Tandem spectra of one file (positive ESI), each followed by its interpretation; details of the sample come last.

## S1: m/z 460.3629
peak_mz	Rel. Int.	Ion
57.0726	6
127.1121	11	C8H15O+
271.1913	64	C15H27O4+
299.1911	10
299.2219	100	C17H31O4+
327.2538	50	C19H35O4+
355.2849	42	C21H39O4+
363.3102	4	C20H43O5+ loss of C5H7NO
425.3605	4
460.3607	77	C25H50NO6+ (precursor)
Result: Ion formula C25H50NO6+; adduct and structure open. Retention 13 s.

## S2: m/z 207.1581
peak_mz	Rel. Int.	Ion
55.0571	7
59.0539	23
73.0663	100	C4H9O+
124.9408	4
131.1069	35	C7H15O2+ loss of C3H8O2
207.1587	72	C10H23O4+ (precursor)
Result: Ion C10H23O4+, likely [M+H]+ of C10H22O4; structure open. Retention 29 s.
Candidates for C10H22O4 [M+H]+, with the chance of each: COCC(C)OCC(C)OCC(C)O, p=0.44 | 2-[2-(2-methoxypropoxy)propoxy]propan-1-ol, COC(C)COC(C)COC(C)CO, p=0.04 | not listed, p=0.52

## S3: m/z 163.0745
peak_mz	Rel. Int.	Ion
51.0259	7
77.0400	60	C6H5+ loss of C4H6O2
105.0341	100	C7H5O+ loss of C3H6O
163.0752	73	C10H11O2+ (precursor)
Result: Ion formula C10H11O2+; adduct and structure open. Retention 60 s.
Candidates, with the chance of each: Allyl benzoate, C=CCOC(=O)c1ccccc1 as [M+H]+, p=0.32 | Benzoylacetone, CC(=O)CC(=O)c1ccccc1 as [M+H]+, p=0.07 | cyclopropyl benzoate, O=C(OC1CC1)c1ccccc1 as [M+H]+, p=0.04 | 3-hydroxypropyl benzoate, O=C(OCCCO)c1ccccc1 as [M+H-H2O]+, p=0.03 | 2-hydroxypropyl benzoate, CC(O)COC(=O)c1ccccc1 as [M+H-H2O]+, p=0.03 | not listed, p=0.51

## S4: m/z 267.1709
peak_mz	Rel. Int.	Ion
98.9849	100	H4O4P+
155.0461	19	C4H12O4P+
164.9554	12
182.9678	8
211.1071	18
267.1712	29	C12H28O4P+ (precursor)
Result: Best structure, with high confidence: Tributyl phosphate, CCCCOP(=O)(OCCCC)OCCCC (C12H27O4P, [M+H]+). Retention 70 s.
Candidates for C12H27O4P [M+H]+, with the chance of each: Tributyl phosphate, CCCCOP(=O)(OCCCC)OCCCC, p=0.91 | not listed, p=0.09

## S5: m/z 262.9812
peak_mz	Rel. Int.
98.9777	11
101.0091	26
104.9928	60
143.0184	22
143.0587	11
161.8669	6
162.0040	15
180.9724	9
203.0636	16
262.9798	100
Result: Not annotated. Retention 84 s.

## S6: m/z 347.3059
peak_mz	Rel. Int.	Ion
57.0705	8	C4H9+
81.0732	13
123.1182	12	C9H15+
253.2532	17	C17H33O+ loss of C5H6N2
255.2557	68
302.9766	6
329.2792	20
329.2950	100	C22H37N2+ loss of H2O
Result: C22H39N2O+ fits the precursor and fragments; [M+H]+ of C22H38N2O. Structure not assigned. Retention 192 s.

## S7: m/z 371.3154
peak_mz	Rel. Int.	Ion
59.0629	20
71.0886	10
101.0622	25
111.0441	40	C6H7O2+
129.0552	100	C6H9O3+
147.0654	28	C6H11O4+
241.1807	16	C14H25O3+
259.1891	29	C14H27O4+
268.9765	31
371.3129	76	C22H43O4+ (precursor)
Result: Ion C22H43O4+, likely [M+H]+ of C22H42O4; structure open. Retention 207 s.
Candidates for C22H42O4 [M+H]+, with the chance of each: Di(2-ethylhexyl) adipate, CCCCC(CC)COC(=O)CCCCC(=O)OCC(CC)CCCC, p=0.30 | Dioctyl adipate, CCCCCCCCOC(=O)CCCCC(=O)OCCCCCCCC, p=0.12 | bis(6-methylheptyl) hexanedioate, CC(C)CCCCCOC(=O)CCCCC(=O)OCCCCCC(C)C, p=0.04 | not listed, p=0.54

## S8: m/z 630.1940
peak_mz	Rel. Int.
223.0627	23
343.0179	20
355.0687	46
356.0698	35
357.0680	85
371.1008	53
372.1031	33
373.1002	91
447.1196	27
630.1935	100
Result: No annotation. Retention 239 s.

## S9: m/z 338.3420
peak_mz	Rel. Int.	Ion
55.0569	3
57.0720	3
69.0719	4
83.0869	5	C6H11+
97.1014	5	C7H13+
135.1167	4	C10H15+
149.1328	3	C11H17+
303.3045	13	C22H39+ loss of H2O + NH3
321.3152	23	C22H41O+ loss of NH3
338.3421	100	C22H44NO+ (precursor)
Result: Lipid FA 22:1 amide (C22H43NO, [M+H]+), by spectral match. Retention 272 s.

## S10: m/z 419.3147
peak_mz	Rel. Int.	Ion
71.0877	16
85.1019	9	C6H13+
127.1491	13	C9H19+
149.0235	100	C8H5O3+
167.0344	12	C8H7O4+
275.1635	11	C17H23O3+
298.9525	11
358.9651	10
384.3217	56
419.3147	76	C26H43O4+ (precursor)
Result: Ion C26H43O4+, likely [M+H]+ of C26H42O4; structure open. Retention 279 s.
Candidates for C26H42O4 [M+H]+, with the chance of each: Bis(3,5,5-trimethylhexyl) phthalate, CC(CCOC(=O)c1ccccc1C(=O)OCCC(C)CC(C)(C)C)CC(C)(C)C, p=0.08 | Diisononyl phthalate, CC(C)CCCCCCOC(=O)c1ccccc1C(=O)OCCCCCCC(C)C, p=0.06 | not listed, p=0.86

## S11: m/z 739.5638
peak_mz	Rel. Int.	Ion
146.9822	2	C2H5NaO4P+
534.5197	1
556.5054	22
680.4974	15	C37H72NNaO6P+ loss of C3H9N
739.5699	100	C40H81N2NaO6P+ (precursor)
Result: Ion C40H81N2NaO6P+, likely [M+Na]+ of C40H81N2O6P; structure open. Retention 343 s.

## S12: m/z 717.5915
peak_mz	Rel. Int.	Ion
125.0002	5	C2H6O4P+
184.0736	81	C5H15NO4P+
699.5800	11	C40H80N2O5P+ loss of H2O
715.2860	6
717.5881	100	C40H82N2O6P+ (precursor)
Result: Fragments are those of a sphingomyelin. Mass fits SM 35:1;O2, C40H81N2O6P, as [M+H]+. Sum composition; the individual chains are not resolved. Retention 368 s.

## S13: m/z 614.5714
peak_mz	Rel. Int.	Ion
313.2746	12	C19H37O3+
327.2897	33	C20H39O3+
341.3058	15	C21H41O3+
579.5347	100	C37H71O4+ loss of H2O + NH3
614.5707	27	C37H76NO5+ (precursor)
Result: diacylglycerol; DG 34:0; C37H72O5; [M+NH4]+. Retention 507 s.

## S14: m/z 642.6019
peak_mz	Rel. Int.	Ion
341.3046	59	C21H41O3+
607.5641	100	C39H75O4+ loss of H2O + NH3
625.5767	4	C39H77O5+ loss of NH3
642.6022	21	C39H80NO5+ (precursor)
Result: Fragments are those of a diacylglycerol. Mass fits DG 18:0_18:0, C39H76O5, as [M+NH4]+. Retention 532 s.

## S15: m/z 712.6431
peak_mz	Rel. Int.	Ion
411.3444	20	C25H47O4+
439.3769	42	C27H51O4+
467.4111	25	C29H55O4+
495.4409	39	C31H59O4+
523.4766	8	C33H63O4+
551.4998	19	C35H67O4+
551.5349	2
579.5269	10
652.2452	2
712.6474	100	C43H86NO6+ (precursor)
Result: Ion formula C43H86NO6+; adduct and structure open. Retention 574 s.

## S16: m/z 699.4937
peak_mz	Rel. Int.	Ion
253.2546	1	C17H33O+
309.1307	3
579.5345	21	C35H72NaO4+
601.5148	26	C37H70NaO4+ loss of H3PO4
699.4932	100	C37H73NaO8P+ (precursor)
Result: Ion C37H73NaO8P+, likely [M+Na]+ of C37H73O8P; structure open. Retention 604 s.

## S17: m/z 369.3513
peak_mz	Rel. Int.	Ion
119.0860	3	C9H11+
133.1011	4	C10H13+
135.1167	7	C10H15+
147.1168	12	C11H15+
149.1324	5	C11H17+
161.1323	14	C12H17+
175.1480	6	C13H19+
215.1797	5	C16H23+
243.2113	4	C18H27+
369.3521	100	C27H45+ (precursor)
Result: Ion formula C27H45+; adduct and structure open. Likely class: Steroids and steroid derivatives. Retention 673 s.

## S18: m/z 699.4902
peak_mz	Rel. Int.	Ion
579.5331	25	C35H72NaO4+
595.0687	2
601.5159	34	C37H70NaO4+ loss of H3PO4
639.3128	2
699.4951	100	C37H73NaO8P+ (precursor)
Result: Ion C37H73NaO8P+, likely [M+Na]+ of C37H73O8P; structure open. Retention 694 s.

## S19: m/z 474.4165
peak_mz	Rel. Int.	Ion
201.1494	13	C11H21O3+
299.2223	8
313.2023	34
313.2389	21
313.2720	24	C19H37O3+
327.2543	34
355.2849	14
377.3252	9	C21H45O5+ loss of C6H11N
414.2675	20
439.3774	100	C27H51O4+ loss of H2O + NH3
Result: DG 8:0_16:0, C27H52O5, [M+NH4]+; diacylglycerol by its class-specific fragments. Retention 917 s.

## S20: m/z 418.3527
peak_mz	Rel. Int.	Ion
155.1427	6	C10H19O+
201.1481	5	C11H21O3+
229.1428	8	C12H21O4+
229.1798	31	C13H25O3+
257.1756	9
257.2100	7	C15H29O3+
383.3151	100	C23H43O4+ loss of H2O + NH3
401.3282	7	C23H45O5+ loss of NH3
Result: Ion C23H48NO5+, likely [M+NH4]+ of C23H44O5; structure open. Retention 957 s.

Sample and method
Method: positive mode
Run type: standard
Material: lipid standards
Study: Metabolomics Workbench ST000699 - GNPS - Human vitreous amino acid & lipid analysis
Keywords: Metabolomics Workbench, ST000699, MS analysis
